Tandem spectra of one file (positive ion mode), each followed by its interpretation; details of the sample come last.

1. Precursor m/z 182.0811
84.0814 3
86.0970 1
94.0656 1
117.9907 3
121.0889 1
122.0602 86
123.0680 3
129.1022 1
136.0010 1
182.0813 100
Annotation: C9H12NO3+; most likely C9H11NO3 as [M+H]+. No structure assigned. (p = 0.86). RT 0.6 min.

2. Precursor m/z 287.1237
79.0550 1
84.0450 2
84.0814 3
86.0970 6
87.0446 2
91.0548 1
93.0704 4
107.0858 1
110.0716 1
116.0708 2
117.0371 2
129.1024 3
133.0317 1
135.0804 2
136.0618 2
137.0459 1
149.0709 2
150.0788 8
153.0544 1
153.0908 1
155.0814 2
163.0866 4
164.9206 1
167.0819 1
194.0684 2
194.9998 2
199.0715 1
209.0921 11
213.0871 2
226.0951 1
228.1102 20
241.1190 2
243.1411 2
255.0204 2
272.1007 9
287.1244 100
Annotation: C12H19N2O6+; most likely C12H18N2O6 as [M+H]+. No structure assigned. Likely class: Carboxylic acids and derivatives. (p = 0.97). RT 0.8 min.

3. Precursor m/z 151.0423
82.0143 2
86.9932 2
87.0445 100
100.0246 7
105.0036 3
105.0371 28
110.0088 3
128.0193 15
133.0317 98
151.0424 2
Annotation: C5H11O3S+; most likely C5H10O3S as [M+H]+. No structure assigned. (p = 0.97). RT 0.8 min.

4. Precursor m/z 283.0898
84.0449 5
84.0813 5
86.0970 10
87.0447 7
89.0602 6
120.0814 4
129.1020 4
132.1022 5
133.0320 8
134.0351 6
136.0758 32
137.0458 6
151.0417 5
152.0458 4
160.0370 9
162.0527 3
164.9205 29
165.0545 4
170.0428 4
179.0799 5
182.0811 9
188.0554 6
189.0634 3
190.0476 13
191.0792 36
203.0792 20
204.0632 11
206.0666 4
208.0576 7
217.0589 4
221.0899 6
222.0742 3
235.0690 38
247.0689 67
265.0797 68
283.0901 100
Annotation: C10H16N2NaO6+; most likely C10H16N2O6 as [M+Na]+. No structure assigned. Likely class: Carboxylic acids and derivatives. This ion alone may not settle the call. (p = 0.92). RT 0.8 min.

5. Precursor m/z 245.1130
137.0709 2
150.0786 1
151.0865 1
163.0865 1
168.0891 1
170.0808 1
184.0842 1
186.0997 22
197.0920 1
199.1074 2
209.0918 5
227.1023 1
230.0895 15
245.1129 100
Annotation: The ion is C10H17N2O5+. Likely class: Carboxylic acids and derivatives. (p = 1.00). RT 0.8 min.

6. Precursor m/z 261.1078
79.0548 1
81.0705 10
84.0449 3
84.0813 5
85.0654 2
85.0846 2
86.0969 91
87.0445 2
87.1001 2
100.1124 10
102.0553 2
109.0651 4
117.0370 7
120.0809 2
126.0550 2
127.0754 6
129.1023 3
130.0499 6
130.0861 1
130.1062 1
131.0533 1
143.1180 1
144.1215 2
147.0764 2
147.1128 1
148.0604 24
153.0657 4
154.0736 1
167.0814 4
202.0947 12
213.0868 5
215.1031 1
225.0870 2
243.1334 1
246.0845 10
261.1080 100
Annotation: Tentative composition C10H17N2O6+. (p = 0.65). RT 0.9 min.

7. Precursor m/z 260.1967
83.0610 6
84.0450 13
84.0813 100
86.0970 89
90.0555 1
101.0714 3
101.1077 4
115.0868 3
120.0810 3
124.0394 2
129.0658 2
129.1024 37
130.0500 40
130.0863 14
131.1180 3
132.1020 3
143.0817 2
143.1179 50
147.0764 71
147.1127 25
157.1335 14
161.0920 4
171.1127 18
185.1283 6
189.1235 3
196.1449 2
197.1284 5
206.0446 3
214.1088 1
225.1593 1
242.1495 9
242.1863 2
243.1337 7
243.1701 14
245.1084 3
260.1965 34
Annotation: Level 3: C12H25N3O3 | [M+H]+ | Lysyl-Isoleucine or isomer | CCC(C)C(NC(=O)C(N)CCCCN)C(=O)O Ambiguous: isoleucyl-lysine (CCC(C)C(N)C(=O)NC(CCCCN)C(=O)O) fits too. Class: Organic acids and derivatives / Carboxylic acids and derivatives. RT 0.9 min.

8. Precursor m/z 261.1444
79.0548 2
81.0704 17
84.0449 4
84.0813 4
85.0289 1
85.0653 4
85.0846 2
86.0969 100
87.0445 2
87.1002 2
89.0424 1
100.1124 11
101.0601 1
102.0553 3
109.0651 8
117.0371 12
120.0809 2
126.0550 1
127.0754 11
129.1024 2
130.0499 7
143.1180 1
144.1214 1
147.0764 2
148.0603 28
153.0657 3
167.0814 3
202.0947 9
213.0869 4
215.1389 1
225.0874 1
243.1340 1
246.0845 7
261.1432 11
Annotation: [M+H]+ of C11H20N2O5. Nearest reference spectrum Leu-Glu, O=C(O)CCC(NC(=O)C(N)CC(C)C)C(=O)O; the fit is partial, so an isomer is as likely. The isomer Isoleucylglutamate (CCC(C)C(N)C(=O)NC(CCC(=O)O)C(=O)O) fits about as well. RT 0.9 min.

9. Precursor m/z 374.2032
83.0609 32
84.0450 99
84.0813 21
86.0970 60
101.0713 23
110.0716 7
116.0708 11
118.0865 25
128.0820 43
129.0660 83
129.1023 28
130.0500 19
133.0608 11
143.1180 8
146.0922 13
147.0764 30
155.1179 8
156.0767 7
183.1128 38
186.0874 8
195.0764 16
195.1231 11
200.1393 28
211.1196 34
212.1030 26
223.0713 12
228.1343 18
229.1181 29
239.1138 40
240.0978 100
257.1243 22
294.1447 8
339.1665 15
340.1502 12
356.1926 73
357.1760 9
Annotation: C15H28N5O6+; most likely C15H27N5O6 as [M+H]+. No structure assigned. (p = 0.95). RT 1.0 min.
Candidates for C15H27N5O6 [M+H]+, with the chance of each: Gln-Gln-Val, CC(C)C(NC(=O)C(CCC(N)=O)NC(=O)C(N)CCC(N)=O)C(=O)O 0.45; not listed 0.55

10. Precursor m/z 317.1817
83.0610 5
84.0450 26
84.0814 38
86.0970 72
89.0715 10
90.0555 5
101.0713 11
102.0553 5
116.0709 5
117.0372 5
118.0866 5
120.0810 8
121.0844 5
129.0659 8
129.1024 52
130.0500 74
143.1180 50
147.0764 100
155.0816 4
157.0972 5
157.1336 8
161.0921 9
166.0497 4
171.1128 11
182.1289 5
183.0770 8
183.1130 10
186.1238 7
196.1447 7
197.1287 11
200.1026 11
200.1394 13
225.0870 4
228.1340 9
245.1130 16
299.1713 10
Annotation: C13H25N4O5+; most likely C13H24N4O5 as [M+H]+. No structure assigned. (p = 0.94). RT 1.1 min.
Candidates for C13H24N4O5 [M+H]+, with the chance of each: Gly-Leu-Gln, CC(C)CC(NC(=O)CN)C(=O)NC(CCC(N)=O)C(=O)O 0.16; Gly-Ile-Gln, CCC(C)C(NC(=O)CN)C(=O)NC(CCC(N)=O)C(=O)O 0.12; not listed 0.72

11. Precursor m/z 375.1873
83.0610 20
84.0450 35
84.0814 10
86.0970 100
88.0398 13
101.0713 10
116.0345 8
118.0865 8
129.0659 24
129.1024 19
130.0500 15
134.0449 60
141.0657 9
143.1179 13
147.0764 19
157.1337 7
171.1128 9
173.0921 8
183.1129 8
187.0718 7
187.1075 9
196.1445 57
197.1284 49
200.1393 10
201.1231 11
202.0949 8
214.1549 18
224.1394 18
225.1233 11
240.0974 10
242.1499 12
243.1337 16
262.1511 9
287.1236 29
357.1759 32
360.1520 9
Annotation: C15H27N4O7+; most likely C15H26N4O7 as [M+H]+. No structure assigned. (p = 0.99). RT 1.2 min.
Candidates for C15H26N4O7 [M+H]+, with the chance of each: Gln-Leu-Asp, CC(C)CC(NC(=O)C(N)CCC(N)=O)C(=O)NC(CC(=O)O)C(=O)O 0.16; not listed 0.84

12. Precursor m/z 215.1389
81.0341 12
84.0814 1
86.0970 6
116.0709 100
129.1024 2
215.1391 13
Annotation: The ion is C10H19N2O3+. Likely class: Carboxylic acids and derivatives. Possibly formed in the source. (p = 1.00). RT 1.2 min.

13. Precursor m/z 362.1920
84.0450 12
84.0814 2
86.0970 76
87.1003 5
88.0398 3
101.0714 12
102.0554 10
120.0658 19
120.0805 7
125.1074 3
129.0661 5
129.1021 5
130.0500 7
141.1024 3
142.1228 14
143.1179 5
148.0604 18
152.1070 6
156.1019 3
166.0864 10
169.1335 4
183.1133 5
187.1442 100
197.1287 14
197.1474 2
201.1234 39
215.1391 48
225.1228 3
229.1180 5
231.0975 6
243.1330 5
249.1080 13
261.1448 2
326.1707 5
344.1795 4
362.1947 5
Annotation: C15H28N3O7+; most likely C15H27N3O7 as [M+H]+. No structure assigned. Likely class: Polypeptides. (p = 0.98). RT 1.4 min.
Candidates for C15H27N3O7 [M+H]+, with the chance of each: Leu-Thr-Glu, CC(C)CC(N)C(=O)NC(C(=O)NC(CCC(=O)O)C(=O)O)C(C)O 0.12; Ile-Thr-Glu, CCC(C)C(N)C(=O)NC(C(=O)NC(CCC(=O)O)C(=O)O)C(C)O 0.09; not listed 0.79

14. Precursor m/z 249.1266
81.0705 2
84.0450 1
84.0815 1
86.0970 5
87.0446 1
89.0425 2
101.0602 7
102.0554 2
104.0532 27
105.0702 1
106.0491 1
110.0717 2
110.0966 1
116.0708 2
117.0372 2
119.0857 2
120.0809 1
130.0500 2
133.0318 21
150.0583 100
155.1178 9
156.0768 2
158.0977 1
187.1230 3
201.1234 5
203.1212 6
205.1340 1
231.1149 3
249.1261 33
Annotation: Level 3: related to the [M+H]+ ion of Met-C4:0, CCCC(=O)NC(CCSC)C(=O)O, with +CH3N (+29.0265 Da). (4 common, 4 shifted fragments) Formula C10H20N2O3S, [M+H]+. Treat the relationship as a lead only. RT 1.6 min.

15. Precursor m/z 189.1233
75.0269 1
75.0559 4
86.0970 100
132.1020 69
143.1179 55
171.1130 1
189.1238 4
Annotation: C8H17N2O3+; most likely C8H16N2O3 as [M+H]+. No structure assigned. Likely class: Carboxylic acids and derivatives. (p = 0.98). RT 1.6 min.
Candidates for C8H16N2O3 [M+H]+, with the chance of each: Gly-Ile, CCC(C)C(NC(=O)CN)C(=O)O 0.16; Gly-Leu, CC(C)CC(NC(=O)CN)C(=O)O 0.12; not listed 0.72

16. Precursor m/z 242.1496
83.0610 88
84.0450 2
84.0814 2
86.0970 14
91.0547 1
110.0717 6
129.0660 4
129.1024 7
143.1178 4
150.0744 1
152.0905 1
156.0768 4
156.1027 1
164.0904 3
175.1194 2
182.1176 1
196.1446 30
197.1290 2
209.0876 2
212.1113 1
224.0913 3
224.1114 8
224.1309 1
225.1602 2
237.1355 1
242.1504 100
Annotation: The ion is C11H20N3O3+. Likely class: Carboxylic acids and derivatives. (p = 0.99). RT 1.8 min.

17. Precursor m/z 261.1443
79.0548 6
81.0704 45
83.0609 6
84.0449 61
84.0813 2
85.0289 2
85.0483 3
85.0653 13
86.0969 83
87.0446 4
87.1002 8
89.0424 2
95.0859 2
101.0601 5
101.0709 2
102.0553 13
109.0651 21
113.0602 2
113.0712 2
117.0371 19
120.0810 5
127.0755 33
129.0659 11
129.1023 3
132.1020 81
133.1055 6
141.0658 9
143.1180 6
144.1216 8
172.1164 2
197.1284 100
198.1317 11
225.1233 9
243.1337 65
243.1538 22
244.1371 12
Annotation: C11H21N2O5+; most likely C11H20N2O5 as [M+H]+. No structure assigned. Likely class: Carboxylic acids and derivatives. (p = 0.95). RT 1.8 min.
Candidates for C11H20N2O5 [M+H]+, with the chance of each: glutamylisoleucine, CCC(C)C(NC(=O)C(N)CCC(=O)O)C(=O)O 0.43; Glu-Leu, CC(C)CC(NC(=O)C(N)CCC(=O)O)C(=O)O 0.03; gamma-Glu-Ile, CCC(C)C(NC(=O)CCC(N)C(=O)O)C(=O)O 0.03; not listed 0.51

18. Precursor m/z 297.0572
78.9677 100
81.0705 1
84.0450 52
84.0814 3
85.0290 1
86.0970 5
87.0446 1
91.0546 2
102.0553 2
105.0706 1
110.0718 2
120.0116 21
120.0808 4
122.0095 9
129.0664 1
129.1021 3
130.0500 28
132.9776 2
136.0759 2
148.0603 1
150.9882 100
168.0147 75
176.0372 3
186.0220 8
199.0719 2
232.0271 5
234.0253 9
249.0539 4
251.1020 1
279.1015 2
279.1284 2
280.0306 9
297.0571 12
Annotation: C9H17N2O5S2+; most likely C9H16N2O5S2 as [M+H]+. No structure assigned. (p = 1.00). RT 2.0 min.
Candidates for C9H16N2O5S2 [M+H]+, with the chance of each: CSSCC(NC(=O)CCC(N)C(=O)O)C(=O)O (in silico) 0.22; not listed 0.78

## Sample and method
Source given for the study: environmental samples
Instrument: Q Exactive
Extract: PPL solid-phase extraction
Material: seawater dissolved organic matter
Title: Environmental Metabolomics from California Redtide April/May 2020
